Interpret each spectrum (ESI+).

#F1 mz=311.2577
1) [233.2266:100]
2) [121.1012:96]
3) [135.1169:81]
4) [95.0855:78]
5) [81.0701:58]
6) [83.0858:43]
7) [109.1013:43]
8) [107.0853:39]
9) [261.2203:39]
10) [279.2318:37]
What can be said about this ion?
The ion is C19H35O3+. Eluted at 11.2 min.
Peaks:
279.2318: C18H31O2+ loss of CH4O
261.2203: C18H29O+ loss of CH6O2
233.2266: C17H29+ loss of C2H6O3
135.1169: C10H15+
121.1012: C9H13+
109.1013: C8H13+
107.0853: C8H11+
95.0855: C7H11+
83.0858: C6H11+
81.0701: C6H9+

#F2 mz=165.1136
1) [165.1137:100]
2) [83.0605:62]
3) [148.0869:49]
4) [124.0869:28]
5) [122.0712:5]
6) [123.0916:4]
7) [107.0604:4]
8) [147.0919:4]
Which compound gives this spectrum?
The ion is C8H13N4+. Eluted at 12.9 min.
Peaks:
165.1137: C8H13N4+ (precursor)
148.0869: C8H10N3+ loss of NH3
124.0869: C6H10N3+ loss of C2H3N
123.0916: C7H11N2+ loss of CH2N2
122.0712: C6H8N3+ loss of C2H5N
107.0604: C6H7N2+ loss of C2H6N2
83.0605: C4H7N2+ loss of C4H6N2

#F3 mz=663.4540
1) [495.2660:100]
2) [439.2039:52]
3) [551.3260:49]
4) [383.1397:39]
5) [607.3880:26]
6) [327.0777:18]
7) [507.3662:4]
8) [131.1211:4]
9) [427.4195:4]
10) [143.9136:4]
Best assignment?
Putatively Tris(2,4-di-tert-butylphenyl)phosphate (C42H63O4P, [M+H]+): CC(C)(C)c1ccc(OP(=O)(Oc2ccc(C(C)(C)C)cc2C(C)(C)C)Oc2ccc(C(C)(C)C)cc2C(C)(C)C)c(C(C)(C)C)c1. Belongs to Organic acids and derivatives / Organic phosphoric acids and derivatives. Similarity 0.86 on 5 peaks. Eluted at 11.2 min.
Peaks:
551.3260: C34H48O4P+
495.2660: C30H40O4P+
439.2039: C26H32O4P+
383.1397: C22H24O4P+

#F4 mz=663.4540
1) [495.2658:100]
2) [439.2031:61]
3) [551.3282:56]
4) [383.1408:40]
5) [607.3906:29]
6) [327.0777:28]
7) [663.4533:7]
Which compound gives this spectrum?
Putatively Tris(2,4-di-tert-butylphenyl)phosphate (C42H63O4P, [M+H]+): C(C)(C)(C)c1ccc(OP(=O)(Oc2ccc(C(C)(C)C)cc2C(C)(C)C)Oc2ccc(C(C)(C)C)cc2C(C)(C)C)c(C(C)(C)C)c1. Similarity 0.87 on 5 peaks. Eluted at 11.0 min.
Peaks:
663.4533: C42H64O4P+ (precursor)
607.3906: C38H56O4P+ loss of C4H8
551.3282: C34H48O4P+
495.2658: C30H40O4P+
439.2031: C26H32O4P+
383.1408: C22H24O4P+

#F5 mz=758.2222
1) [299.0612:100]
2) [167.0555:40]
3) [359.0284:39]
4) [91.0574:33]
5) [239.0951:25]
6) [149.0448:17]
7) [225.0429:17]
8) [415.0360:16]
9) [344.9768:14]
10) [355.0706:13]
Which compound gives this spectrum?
Unassigned. Eluted at 12.8 min.

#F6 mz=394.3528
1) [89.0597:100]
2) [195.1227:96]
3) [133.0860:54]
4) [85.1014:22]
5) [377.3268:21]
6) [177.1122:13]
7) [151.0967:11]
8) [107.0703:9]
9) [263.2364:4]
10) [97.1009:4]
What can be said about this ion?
Likely formula C21H44O5 ([M+NH4]+, ion C21H48NO5+). Likely class: Organooxygen compounds. Eluted at 11.0 min.
Possible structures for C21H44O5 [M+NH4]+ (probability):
0.13 2-[2-[2-(2-tridecoxyethoxy)ethoxy]ethoxy]ethanol, CCCCCCCCCCCCCOCCOCCOCCOCCO
0.06 2-[2-[2-(2-tridecan-7-yloxyethoxy)ethoxy]ethoxy]ethanol, CCCCCCC(CCCCCC)OCCOCCOCCOCCO
0.04 CCCCCCCCCCCC(C)OCCOCCOCCOCCO (in silico)
0.77 not listed
Peaks:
377.3268: C21H45O5+ loss of NH3
195.1227: C8H19O5+
151.0967: C6H15O4+
107.0703: C4H11O3+
85.1014: C6H13+

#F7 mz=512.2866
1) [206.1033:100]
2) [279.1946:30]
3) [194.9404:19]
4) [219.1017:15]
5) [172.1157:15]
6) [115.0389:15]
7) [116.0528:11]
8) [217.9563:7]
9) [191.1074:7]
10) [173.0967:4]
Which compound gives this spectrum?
Unknown. Eluted at 11.7 min.

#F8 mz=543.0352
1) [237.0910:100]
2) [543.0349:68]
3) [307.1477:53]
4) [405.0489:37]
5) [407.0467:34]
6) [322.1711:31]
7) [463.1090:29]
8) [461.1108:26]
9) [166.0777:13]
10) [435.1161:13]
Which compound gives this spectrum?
Not annotated. Eluted at 11.0 min.

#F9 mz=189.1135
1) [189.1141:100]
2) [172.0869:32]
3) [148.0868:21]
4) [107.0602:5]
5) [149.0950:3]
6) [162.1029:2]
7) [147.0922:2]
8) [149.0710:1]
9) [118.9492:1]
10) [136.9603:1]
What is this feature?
The ion is C10H13N4+. Eluted at 13.0 min.
Peaks:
189.1141: C10H13N4+ (precursor)
172.0869: C10H10N3+ loss of NH3
162.1029: C9H12N3+ loss of HCN
148.0868: C8H10N3+ loss of C2H3N
147.0922: C9H11N2+ loss of CH2N2
107.0602: C6H7N2+ loss of C4H6N2

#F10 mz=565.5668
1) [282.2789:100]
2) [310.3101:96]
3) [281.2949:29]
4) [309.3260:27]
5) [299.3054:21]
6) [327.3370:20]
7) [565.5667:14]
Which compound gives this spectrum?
The ion is C36H73N2O2+. Likely class: Fatty Acyls. Eluted at 12.7 min.
Peaks:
565.5667: C36H73N2O2+ (precursor)
327.3370: C20H43N2O+
310.3101: C20H40NO+
309.3260: C20H41N2+
299.3054: C18H39N2O+
282.2789: C18H36NO+
281.2949: C18H37N2+

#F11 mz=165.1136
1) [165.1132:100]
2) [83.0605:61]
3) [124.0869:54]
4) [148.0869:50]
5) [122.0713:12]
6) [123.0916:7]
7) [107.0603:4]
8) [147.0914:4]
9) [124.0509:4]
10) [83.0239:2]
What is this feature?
The ion is C8H13N4+. Eluted at 12.8 min.
Peaks:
165.1132: C8H13N4+ (precursor)
148.0869: C8H10N3+ loss of NH3
124.0869: C6H10N3+ loss of C2H3N
123.0916: C7H11N2+ loss of CH2N2
122.0713: C6H8N3+ loss of C2H5N
107.0603: C6H7N2+ loss of C2H6N2
83.0605: C4H7N2+ loss of C4H6N2

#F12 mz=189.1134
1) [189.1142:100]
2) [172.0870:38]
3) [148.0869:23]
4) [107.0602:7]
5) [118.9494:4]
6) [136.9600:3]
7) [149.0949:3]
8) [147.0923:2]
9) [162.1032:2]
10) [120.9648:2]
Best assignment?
The ion is C10H13N4+. Eluted at 12.9 min.
Peaks:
189.1142: C10H13N4+ (precursor)
172.0870: C10H10N3+ loss of NH3
162.1032: C9H12N3+ loss of HCN
148.0869: C8H10N3+ loss of C2H3N
147.0923: C9H11N2+ loss of CH2N2
107.0602: C6H7N2+ loss of C4H6N2

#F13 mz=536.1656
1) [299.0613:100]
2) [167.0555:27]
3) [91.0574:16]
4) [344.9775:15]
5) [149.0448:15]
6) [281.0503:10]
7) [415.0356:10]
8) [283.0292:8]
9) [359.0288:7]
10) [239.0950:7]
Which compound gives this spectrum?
Unknown. Eluted at 12.1 min.

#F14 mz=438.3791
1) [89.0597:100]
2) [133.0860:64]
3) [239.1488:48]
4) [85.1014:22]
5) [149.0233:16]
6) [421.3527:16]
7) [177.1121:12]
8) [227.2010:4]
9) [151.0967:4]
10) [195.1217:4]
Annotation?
Likely formula C23H48O6 ([M+NH4]+, ion C23H52NO6+). Likely class: Organooxygen compounds. Eluted at 11.0 min.
Possible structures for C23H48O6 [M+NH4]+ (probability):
0.30 2-[2-[2-[2-(2-tridecoxyethoxy)ethoxy]ethoxy]ethoxy]ethanol, CCCCCCCCCCCCCOCCOCCOCCOCCOCCO
0.70 not listed
Peaks:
421.3527: C23H49O6+ loss of NH3
239.1488: C10H23O6+
85.1014: C6H13+

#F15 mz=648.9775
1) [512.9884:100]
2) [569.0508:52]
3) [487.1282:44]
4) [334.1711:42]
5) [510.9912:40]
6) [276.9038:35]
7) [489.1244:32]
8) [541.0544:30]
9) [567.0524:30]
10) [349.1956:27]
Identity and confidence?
Not annotated. Eluted at 11.6 min.

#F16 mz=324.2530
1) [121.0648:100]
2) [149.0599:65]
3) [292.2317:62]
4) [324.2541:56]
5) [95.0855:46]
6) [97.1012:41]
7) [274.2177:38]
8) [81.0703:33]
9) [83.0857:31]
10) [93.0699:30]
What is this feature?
The ion is C19H34NO3+. Eluted at 10.9 min.
Peaks:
324.2541: C19H34NO3+ (precursor)
274.2177: C18H28NO+ loss of CH6O2
149.0599: C9H9O2+
121.0648: C8H9O+
97.1012: C7H13+
95.0855: C7H11+
93.0699: C7H9+
83.0857: C6H11+
81.0703: C6H9+

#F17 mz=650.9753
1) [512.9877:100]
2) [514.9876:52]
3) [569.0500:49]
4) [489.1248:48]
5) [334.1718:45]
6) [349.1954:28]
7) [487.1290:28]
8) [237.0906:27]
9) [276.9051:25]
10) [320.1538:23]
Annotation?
No annotation. Eluted at 11.6 min.

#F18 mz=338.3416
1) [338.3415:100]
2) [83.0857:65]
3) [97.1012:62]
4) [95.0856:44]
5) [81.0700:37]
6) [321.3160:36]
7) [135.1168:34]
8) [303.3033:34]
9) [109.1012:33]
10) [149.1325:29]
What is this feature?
The ion is C22H44NO+. Likely class: Fatty Acyls. Eluted at 11.5 min.
Peaks:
338.3415: C22H44NO+ (precursor)
321.3160: C22H41O+ loss of NH3
303.3033: C22H39+ loss of H2O + NH3
149.1325: C11H17+
135.1168: C10H15+
109.1012: C8H13+
97.1012: C7H13+
95.0856: C7H11+
83.0857: C6H11+
81.0700: C6H9+

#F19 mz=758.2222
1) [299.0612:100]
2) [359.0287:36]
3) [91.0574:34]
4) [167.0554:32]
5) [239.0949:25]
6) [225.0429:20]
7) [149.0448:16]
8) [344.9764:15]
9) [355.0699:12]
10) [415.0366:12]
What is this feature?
No confident match or formula. Eluted at 12.9 min.

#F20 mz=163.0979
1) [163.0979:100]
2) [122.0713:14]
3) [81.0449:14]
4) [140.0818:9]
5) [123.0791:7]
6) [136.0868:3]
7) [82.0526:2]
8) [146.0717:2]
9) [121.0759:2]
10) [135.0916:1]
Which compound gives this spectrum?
The ion is C8H11N4+. Eluted at 12.8 min.
Peaks:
163.0979: C8H11N4+ (precursor)
146.0717: C8H8N3+ loss of NH3
136.0868: C7H10N3+ loss of HCN
123.0791: C6H9N3+•
122.0713: C6H8N3+ loss of C2H3N
121.0759: C7H9N2+ loss of CH2N2
81.0449: C4H5N2+ loss of C4H6N2

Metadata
Source given for the study: environmental samples
Instrument: Q Exactive
Sample: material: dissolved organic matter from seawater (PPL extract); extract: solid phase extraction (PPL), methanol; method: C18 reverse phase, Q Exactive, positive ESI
Project: Lab ETNP 2017 and 2018
